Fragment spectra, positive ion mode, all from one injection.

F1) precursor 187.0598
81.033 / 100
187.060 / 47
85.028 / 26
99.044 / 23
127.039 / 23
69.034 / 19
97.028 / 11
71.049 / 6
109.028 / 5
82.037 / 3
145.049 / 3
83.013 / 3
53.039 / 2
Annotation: The ion is C8H11O5+. Observed at 8.2 min.
Peak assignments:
  187.060: C8H11O5+ precursor
  127.039: C6H7O3+ (loss of C2H4O2)
  109.028: C6H5O2+ (loss of C2H6O3)
  99.044: C5H7O2+ (loss of C3H4O3)
  97.028: C5H5O2+ (loss of C3H6O3)
  85.028: C4H5O2+
  81.033: C5H5O+
  71.049: C4H7O+
  69.034: C4H5O+

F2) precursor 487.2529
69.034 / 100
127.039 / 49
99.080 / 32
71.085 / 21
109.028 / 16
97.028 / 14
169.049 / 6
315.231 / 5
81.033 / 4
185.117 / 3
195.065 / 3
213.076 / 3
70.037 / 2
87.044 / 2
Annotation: The ion is C24H39O10+. Likely class: Saccharolipids. Observed at 8.3 min.
Peak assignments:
  315.231: C21H31O2+
  169.049: C8H9O4+
  127.039: C6H7O3+
  109.028: C6H5O2+
  99.080: C6H11O+
  97.028: C5H5O2+
  71.085: C5H11+
  69.034: C4H5O+

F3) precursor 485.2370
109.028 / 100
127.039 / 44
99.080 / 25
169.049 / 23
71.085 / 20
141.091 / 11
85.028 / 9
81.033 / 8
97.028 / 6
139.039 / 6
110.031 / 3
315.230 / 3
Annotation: Ion formula probably C24H37O10+. Observed at 8.4 min.
Peak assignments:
  169.049: C8H9O4+
  141.091: C8H13O2+
  139.039: C7H7O3+
  127.039: C6H7O3+
  109.028: C6H5O2+
  99.080: C6H11O+
  97.028: C5H5O2+
  85.028: C4H5O2+
  81.033: C5H5O+
  71.085: C5H11+

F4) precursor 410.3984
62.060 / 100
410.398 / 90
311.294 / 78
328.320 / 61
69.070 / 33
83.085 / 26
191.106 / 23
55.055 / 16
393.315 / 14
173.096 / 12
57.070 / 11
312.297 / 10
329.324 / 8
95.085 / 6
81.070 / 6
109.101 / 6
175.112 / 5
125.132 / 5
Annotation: N-acylethanolamine; NAE 24:1; C26H51NO2; [M+H]+. Observed at 8.4 min.
Peak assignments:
  410.398: C26H52NO2+ precursor
  328.320: C20H42NO2+ (loss of C6H10)
  311.294: C20H39O2+ (loss of C6H13N)
  125.132: C9H17+
  109.101: C8H13+
  95.085: C7H11+
  83.085: C6H11+
  81.070: C6H9+
  69.070: C5H9+
  62.060: C2H8NO+
  57.070: C4H9+
  55.055: C4H7+

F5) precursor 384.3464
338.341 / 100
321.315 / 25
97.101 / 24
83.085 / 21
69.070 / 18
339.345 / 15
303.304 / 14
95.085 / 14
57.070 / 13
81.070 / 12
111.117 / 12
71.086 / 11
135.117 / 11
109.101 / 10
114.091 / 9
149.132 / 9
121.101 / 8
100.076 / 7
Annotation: Ion C23H46NO3+, likely [M+H]+ of C23H45NO3; structure open. Observed at 8.4 min.
Peak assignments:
  338.341: C22H44NO+ (loss of CH2O2)
  321.315: C22H41O+ (loss of CH5NO2)
  303.304: C22H39+ (loss of CH7NO3)
  149.132: C11H17+
  135.117: C10H15+
  121.101: C9H13+
  114.091: C6H12NO+
  111.117: C8H15+
  109.101: C8H13+
  100.076: C5H10NO+
  97.101: C7H13+
  95.085: C7H11+
  83.085: C6H11+
  81.070: C6H9+
  71.086: C5H11+
  69.070: C5H9+
  57.070: C4H9+
Structure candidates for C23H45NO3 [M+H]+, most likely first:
  23-amino-23-oxotricosanoic acid, NC(=O)CCCCCCCCCCCCCCCCCCCCCC(=O)O 0.14
  none of these 0.86

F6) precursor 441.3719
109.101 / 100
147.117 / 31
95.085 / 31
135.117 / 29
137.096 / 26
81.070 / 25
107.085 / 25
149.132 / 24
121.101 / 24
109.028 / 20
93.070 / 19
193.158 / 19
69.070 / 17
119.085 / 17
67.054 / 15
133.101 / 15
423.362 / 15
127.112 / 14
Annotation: The ion is C30H49O2+. Likely class: Prenol lipids. Observed at 8.5 min.
Peak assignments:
  423.362: C30H47O+ (loss of H2O)
  193.158: C13H21O+
  149.132: C11H17+
  147.117: C11H15+
  137.096: C9H13O+
  135.117: C10H15+
  133.101: C10H13+
  127.112: C8H15O+
  121.101: C9H13+
  119.085: C9H11+
  109.101: C8H13+
  109.028: C6H5O2+
  107.085: C8H11+
  95.085: C7H11+
  93.070: C7H9+
  81.070: C6H9+
  69.070: C5H9+
  67.054: C5H7+

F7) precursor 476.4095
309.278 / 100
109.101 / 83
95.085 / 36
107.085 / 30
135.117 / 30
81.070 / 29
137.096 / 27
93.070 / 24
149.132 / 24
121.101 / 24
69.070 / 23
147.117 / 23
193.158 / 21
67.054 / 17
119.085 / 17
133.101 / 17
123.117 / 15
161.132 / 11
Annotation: Ion C30H54NO3+, likely [M+NH4]+ of C30H50O3; structure open. Observed at 8.5 min.
Peak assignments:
  309.278: C20H37O2+
  193.158: C13H21O+
  161.132: C12H17+
  149.132: C11H17+
  147.117: C11H15+
  137.096: C9H13O+
  135.117: C10H15+
  133.101: C10H13+
  123.117: C9H15+
  121.101: C9H13+
  119.085: C9H11+
  109.101: C8H13+
  107.085: C8H11+
  95.085: C7H11+
  93.070: C7H9+
  81.070: C6H9+
  69.070: C5H9+
  67.054: C5H7+

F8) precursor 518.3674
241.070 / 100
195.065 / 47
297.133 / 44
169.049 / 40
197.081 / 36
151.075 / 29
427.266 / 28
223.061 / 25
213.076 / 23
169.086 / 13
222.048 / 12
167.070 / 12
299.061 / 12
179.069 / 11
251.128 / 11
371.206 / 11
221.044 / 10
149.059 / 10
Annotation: Ion C27H52NO8+, likely [M+NH4]+ of C27H48O8; structure open. Observed at 8.5 min.
Peak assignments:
  251.128: C14H19O4+
  241.070: C11H13O6+
  223.061: C11H11O5+
  221.044: C11H9O5+
  213.076: C10H13O5+
  197.081: C10H13O4+
  195.065: C10H11O4+
  179.069: C10H11O3+
  169.086: C9H13O3+
  169.049: C8H9O4+
  167.070: C9H11O3+
  151.075: C9H11O2+
  149.059: C9H9O2+

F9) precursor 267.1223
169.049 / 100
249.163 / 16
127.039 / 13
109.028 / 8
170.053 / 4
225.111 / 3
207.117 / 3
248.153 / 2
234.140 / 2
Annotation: Ion C14H19O5+, likely [M+H]+ of C14H18O5; structure open. Observed at 8.6 min.
Peak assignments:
  169.049: C8H9O4+ (loss of C6H10O)
  127.039: C6H7O3+
  109.028: C6H5O2+

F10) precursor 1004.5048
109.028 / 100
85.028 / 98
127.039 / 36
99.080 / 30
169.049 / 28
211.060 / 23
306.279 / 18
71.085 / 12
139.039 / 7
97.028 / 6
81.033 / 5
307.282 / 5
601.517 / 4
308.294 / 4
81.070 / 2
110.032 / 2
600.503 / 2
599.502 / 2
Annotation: Ion C48H78NO21+, likely [M+NH4]+ of C48H74O21; structure open. Observed at 8.8 min.
Peak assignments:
  601.517: C39H69O4+
  306.279: C20H36NO+
  211.060: C10H11O5+
  169.049: C8H9O4+
  139.039: C7H7O3+
  127.039: C6H7O3+
  109.028: C6H5O2+
  99.080: C6H11O+
  97.028: C5H5O2+
  85.028: C4H5O2+
  81.033: C5H5O+
  71.085: C5H11+

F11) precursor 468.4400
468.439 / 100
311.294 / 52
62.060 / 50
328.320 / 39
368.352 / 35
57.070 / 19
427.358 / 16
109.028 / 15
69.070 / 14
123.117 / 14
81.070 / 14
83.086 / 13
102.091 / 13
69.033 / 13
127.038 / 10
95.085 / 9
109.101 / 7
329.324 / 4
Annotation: Ion C29H58NO3+, likely [M+H]+ of C29H57NO3; structure open. Observed at 8.8 min.
Peak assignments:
  468.439: C29H58NO3+ precursor
  368.352: C23H46NO2+
  328.320: C20H42NO2+
  311.294: C20H39O2+
  127.038: C6H7O3+
  123.117: C9H15+
  109.101: C8H13+
  109.028: C6H5O2+
  102.091: C5H12NO+
  95.085: C7H11+
  83.086: C6H11+
  81.070: C6H9+
  69.070: C5H9+
  69.033: C4H5O+
  62.060: C2H8NO+
  57.070: C4H9+
Structure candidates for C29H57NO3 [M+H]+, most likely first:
  CCCCCCCCCCCCCCCCCC(=O)OCCN1C(C)(C)CC(O)CC1(C)C 0.49
  none of these 0.51

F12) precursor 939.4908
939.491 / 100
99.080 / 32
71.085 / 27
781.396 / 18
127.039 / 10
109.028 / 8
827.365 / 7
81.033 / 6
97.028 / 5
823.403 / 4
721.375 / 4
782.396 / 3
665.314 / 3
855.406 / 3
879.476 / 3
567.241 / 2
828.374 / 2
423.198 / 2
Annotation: Ion C46H76NaO18+, likely [M+Na]+ of C46H76O18; structure open. Likely class: Saccharolipids. Observed at 8.9 min.
Peak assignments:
  939.491: C46H76NaO18+ precursor
  879.476: C46H71O16+ (loss of H5NaO2)
  827.365: C38H60NaO18+
  781.396: C38H62NaO15+
  721.375: C36H58NaO13+
  423.198: C20H32NaO8+
  127.039: C6H7O3+
  109.028: C6H5O2+
  99.080: C6H11O+
  97.028: C5H5O2+
  81.033: C5H5O+
  71.085: C5H11+

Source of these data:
Instrument: Q Exactive
This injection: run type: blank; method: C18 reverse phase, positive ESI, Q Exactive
Project: Chemical and Genetic Fungal Diversity
Keywords: LCMS, ALTERNARIA
